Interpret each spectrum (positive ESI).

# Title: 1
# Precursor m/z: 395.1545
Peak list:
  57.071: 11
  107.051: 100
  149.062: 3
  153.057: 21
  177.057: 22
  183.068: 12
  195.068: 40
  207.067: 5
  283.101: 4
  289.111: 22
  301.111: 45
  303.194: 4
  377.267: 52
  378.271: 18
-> No annotation. Retention time: 394 s.

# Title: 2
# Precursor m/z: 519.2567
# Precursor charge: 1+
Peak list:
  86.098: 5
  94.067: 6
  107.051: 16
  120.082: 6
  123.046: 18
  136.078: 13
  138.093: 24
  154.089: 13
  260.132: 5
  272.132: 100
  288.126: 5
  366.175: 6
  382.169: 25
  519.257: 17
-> Unknown. Retention time: 263 s.

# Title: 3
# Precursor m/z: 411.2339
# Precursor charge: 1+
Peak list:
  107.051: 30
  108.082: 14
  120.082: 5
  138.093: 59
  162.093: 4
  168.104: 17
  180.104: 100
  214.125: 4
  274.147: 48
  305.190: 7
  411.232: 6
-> No confident match or formula. Retention time: 260 s.

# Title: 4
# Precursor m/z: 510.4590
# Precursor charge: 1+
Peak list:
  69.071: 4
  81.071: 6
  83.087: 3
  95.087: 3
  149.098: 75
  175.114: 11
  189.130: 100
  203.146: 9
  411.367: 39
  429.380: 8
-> Not annotated. Retention time: 441 s.

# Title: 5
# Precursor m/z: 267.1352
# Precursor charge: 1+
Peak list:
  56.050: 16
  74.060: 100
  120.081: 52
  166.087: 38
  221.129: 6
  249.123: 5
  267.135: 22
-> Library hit: H-Thr-Phe-OH; C13H18N2O4; [M+H]+; C(c1ccccc1)C(NC(=O)C(N)C(C)O)C(=O)O. Class: Organic acids and derivatives / Carboxylic acids and derivatives. Retention time: 196 s.
Annotated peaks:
- 56.050: C3H6N+
- 74.060: C3H8NO+
- 120.081: C8H10N+ phenylalanine immonium
- 166.087: C9H12NO2+
- 221.129: C12H17N2O2+ (CH2O2 lost)
- 249.123: C13H17N2O3+ (H2O lost)
- 267.135: C13H19N2O4+ (precursor)

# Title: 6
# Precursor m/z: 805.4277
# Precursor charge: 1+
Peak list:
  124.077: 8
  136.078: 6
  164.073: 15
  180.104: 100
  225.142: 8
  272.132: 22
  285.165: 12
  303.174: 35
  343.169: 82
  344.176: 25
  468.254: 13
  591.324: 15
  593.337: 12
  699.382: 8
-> Unassigned. Retention time: 342 s.

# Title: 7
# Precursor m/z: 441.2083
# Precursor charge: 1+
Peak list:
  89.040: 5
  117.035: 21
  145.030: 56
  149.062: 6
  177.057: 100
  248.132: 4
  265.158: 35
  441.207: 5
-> Unassigned. Retention time: 293 s.

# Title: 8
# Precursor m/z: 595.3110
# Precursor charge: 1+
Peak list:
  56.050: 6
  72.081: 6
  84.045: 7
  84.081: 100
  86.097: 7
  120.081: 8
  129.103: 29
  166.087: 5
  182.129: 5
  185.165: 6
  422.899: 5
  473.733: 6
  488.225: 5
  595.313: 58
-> Likely formula C27H42N6O9 ([M+H]+, ion C27H43N6O9+). Likely class: Carboxylic acids and derivatives. Retention time: 190 s.
Annotated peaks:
- 56.050: C3H6N+
- 72.081: C4H10N+
- 84.045: C4H6NO+
- 84.081: C5H10N+
- 86.097: C5H12N+
- 120.081: C8H10N+
- 129.103: C6H13N2O+
- 166.087: C9H12NO2+
- 182.129: C9H16N3O+
- 185.165: C10H21N2O+
- 595.313: C27H43N6O9+ (precursor)
Chance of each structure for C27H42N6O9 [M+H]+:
- 0.20 CC(NC(=O)C(N)CCCCN)C(=O)NC(CCC(=O)O)C(=O)NC(C(=O)NC(Cc1ccccc1)C(=O)O)C(C)O (in silico)
- 0.80 something else

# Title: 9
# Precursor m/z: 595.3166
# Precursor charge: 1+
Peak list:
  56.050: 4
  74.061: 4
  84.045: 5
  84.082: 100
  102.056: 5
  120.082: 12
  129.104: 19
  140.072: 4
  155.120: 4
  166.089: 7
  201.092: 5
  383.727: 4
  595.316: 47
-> No annotation. Retention time: 198 s.

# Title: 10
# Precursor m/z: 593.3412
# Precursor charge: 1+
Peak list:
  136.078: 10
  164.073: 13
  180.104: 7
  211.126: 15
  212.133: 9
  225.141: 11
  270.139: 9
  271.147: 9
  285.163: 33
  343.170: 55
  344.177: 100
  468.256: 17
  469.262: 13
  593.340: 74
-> No annotation. Retention time: 337 s.

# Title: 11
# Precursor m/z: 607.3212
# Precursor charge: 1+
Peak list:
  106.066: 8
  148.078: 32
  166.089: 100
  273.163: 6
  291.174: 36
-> No annotation. Retention time: 334 s.

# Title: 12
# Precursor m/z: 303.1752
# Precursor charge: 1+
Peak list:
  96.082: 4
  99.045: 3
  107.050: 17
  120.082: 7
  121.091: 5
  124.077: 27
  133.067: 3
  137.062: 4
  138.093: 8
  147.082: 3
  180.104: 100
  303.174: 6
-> No annotation. Retention time: 294 s.

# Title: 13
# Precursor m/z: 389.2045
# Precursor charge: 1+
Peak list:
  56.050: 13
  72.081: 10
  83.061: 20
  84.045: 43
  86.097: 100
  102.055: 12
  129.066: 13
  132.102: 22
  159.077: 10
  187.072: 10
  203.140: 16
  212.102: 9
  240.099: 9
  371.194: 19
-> Likely formula C16H28N4O7 ([M+H]+, ion C16H29N4O7+). Likely class: Carboxylic acids and derivatives. Retention time: 190 s.
Annotated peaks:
- 56.050: C3H6N+
- 72.081: C4H10N+
- 83.061: C4H7N2+
- 84.045: C4H6NO+
- 86.097: C5H12N+
- 102.055: C4H8NO2+
- 129.066: C5H9N2O2+
- 132.102: C6H14NO2+
- 159.077: C6H11N2O3+
- 187.072: C7H11N2O4+
- 203.140: C9H19N2O3+
- 212.102: C9H14N3O3+
- 240.099: C10H14N3O4+
- 371.194: C16H27N4O6+ (H2O lost)
Chance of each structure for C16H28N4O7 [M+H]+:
- 0.34 Gln-Glu-Leu, CC(C)CC(NC(=O)C(CCC(=O)O)NC(=O)C(N)CCC(N)=O)C(=O)O
- 0.09 Gln-Glu-Ile, CCC(C)C(NC(=O)C(CCC(=O)O)NC(=O)C(N)CCC(N)=O)C(=O)O
- 0.08 Glu-Gln-Leu, CC(C)CC(NC(=O)C(CCC(N)=O)NC(=O)C(N)CCC(=O)O)C(=O)O
- 0.49 something else

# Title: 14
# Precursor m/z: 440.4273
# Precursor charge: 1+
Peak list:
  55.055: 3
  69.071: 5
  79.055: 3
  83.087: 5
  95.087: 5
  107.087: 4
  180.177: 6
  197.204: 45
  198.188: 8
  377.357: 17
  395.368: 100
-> Unassigned. Retention time: 415 s.

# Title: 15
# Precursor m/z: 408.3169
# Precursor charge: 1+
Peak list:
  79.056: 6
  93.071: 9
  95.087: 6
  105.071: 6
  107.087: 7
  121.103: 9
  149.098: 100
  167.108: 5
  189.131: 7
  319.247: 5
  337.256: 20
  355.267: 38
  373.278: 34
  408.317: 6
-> Not annotated. Retention time: 422 s.

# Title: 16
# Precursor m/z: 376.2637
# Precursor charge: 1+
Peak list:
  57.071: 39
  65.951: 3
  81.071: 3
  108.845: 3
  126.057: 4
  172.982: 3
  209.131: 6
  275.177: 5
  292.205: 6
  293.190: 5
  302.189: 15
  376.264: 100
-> No annotation. Retention time: 394 s.

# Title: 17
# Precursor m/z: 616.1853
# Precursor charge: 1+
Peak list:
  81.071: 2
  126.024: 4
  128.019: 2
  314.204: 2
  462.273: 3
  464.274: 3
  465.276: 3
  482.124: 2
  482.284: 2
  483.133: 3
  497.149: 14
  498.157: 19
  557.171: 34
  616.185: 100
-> No confident match or formula. Retention time: 369 s.

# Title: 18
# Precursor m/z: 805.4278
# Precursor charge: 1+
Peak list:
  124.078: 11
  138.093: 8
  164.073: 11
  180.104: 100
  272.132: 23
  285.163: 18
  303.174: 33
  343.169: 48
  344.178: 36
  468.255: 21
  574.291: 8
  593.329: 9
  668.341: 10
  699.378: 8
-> Unknown. Retention time: 361 s.

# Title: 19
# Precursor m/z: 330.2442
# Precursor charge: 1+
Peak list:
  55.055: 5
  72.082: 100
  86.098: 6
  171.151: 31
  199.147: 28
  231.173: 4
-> Unassigned. Retention time: 240 s.

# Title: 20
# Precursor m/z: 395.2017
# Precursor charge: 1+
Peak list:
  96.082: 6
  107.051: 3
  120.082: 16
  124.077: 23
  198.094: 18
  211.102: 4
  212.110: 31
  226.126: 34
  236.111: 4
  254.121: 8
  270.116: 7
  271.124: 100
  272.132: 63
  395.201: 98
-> Not annotated. Retention time: 306 s.

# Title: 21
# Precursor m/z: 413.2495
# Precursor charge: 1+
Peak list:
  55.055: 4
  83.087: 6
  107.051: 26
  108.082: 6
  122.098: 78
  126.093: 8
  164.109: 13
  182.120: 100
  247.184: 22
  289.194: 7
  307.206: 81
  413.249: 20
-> Unknown. Retention time: 274 s.

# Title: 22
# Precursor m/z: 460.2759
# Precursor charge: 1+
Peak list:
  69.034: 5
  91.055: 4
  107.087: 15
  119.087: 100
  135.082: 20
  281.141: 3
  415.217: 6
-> Not annotated. Retention time: 402 s.

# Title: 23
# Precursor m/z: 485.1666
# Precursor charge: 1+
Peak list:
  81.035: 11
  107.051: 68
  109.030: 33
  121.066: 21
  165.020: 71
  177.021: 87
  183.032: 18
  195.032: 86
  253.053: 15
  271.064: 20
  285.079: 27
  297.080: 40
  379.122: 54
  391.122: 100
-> No annotation. Retention time: 403 s.

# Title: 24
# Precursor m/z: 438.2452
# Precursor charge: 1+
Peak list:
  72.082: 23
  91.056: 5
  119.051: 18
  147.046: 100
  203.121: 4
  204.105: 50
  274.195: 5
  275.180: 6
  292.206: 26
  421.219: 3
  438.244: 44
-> Unknown. Retention time: 243 s.

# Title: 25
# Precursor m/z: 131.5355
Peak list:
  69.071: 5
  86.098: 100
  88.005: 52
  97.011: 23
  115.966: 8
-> Not annotated. Retention time: 360 s.

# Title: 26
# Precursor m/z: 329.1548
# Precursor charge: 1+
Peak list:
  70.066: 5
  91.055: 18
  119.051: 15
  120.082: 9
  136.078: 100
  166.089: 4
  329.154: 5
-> Unassigned. Retention time: 227 s.

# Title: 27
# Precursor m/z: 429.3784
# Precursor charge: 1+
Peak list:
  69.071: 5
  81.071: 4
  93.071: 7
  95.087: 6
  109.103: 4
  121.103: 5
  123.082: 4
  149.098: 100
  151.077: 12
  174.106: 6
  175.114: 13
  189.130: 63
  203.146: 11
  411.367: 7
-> Unassigned. Retention time: 438 s.

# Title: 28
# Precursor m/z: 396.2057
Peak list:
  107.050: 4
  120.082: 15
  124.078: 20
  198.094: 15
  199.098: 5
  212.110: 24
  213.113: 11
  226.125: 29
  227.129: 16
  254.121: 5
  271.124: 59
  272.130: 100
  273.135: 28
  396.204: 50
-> No confident match or formula. Retention time: 342 s.

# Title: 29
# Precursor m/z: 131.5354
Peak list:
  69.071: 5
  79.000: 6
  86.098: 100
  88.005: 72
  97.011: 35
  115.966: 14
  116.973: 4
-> No confident match or formula. Retention time: 406 s.

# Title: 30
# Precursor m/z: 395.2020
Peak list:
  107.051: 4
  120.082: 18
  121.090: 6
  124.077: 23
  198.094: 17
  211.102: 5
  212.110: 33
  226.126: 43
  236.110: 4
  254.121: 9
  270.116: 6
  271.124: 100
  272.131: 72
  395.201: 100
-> Not annotated. Retention time: 341 s.

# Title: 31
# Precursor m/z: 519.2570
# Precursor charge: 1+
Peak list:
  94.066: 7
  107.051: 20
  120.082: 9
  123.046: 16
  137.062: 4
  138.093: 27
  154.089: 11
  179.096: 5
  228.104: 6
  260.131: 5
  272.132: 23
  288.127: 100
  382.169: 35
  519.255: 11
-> No confident match or formula. Retention time: 274 s.

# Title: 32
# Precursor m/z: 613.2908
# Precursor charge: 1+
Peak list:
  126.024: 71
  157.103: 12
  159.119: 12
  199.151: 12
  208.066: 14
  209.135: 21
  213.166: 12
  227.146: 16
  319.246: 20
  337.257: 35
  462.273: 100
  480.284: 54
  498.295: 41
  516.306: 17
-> Unassigned. Retention time: 352 s.

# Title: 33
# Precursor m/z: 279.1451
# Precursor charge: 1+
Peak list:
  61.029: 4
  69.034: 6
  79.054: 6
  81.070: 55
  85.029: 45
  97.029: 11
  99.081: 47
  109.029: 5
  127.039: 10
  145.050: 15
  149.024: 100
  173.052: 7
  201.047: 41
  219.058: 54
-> Likely formula C12H22O7 ([M+H]+, ion C12H23O7+). Likely class: Organooxygen compounds. Retention time: 192 s.
Annotated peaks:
- 61.029: C2H5O2+
- 69.034: C4H5O+
- 79.054: C6H7+
- 81.070: C6H9+
- 85.029: C4H5O2+
- 97.029: C5H5O2+
- 99.081: C6H11O+
- 109.029: C6H5O2+
- 127.039: C6H7O3+
- 145.050: C6H9O4+
- 149.024: C8H5O3+
Chance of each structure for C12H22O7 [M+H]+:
- 0.14 OCC1OC(OC2CCC(O)CC2)C(O)C(O)C1O
- 0.09 OCC1OC(OC2CCCCC2O)C(O)C(O)C1O (in silico)
- 0.77 something else

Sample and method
Organism: Mus musculus
Instrument: Q Exactive
Project: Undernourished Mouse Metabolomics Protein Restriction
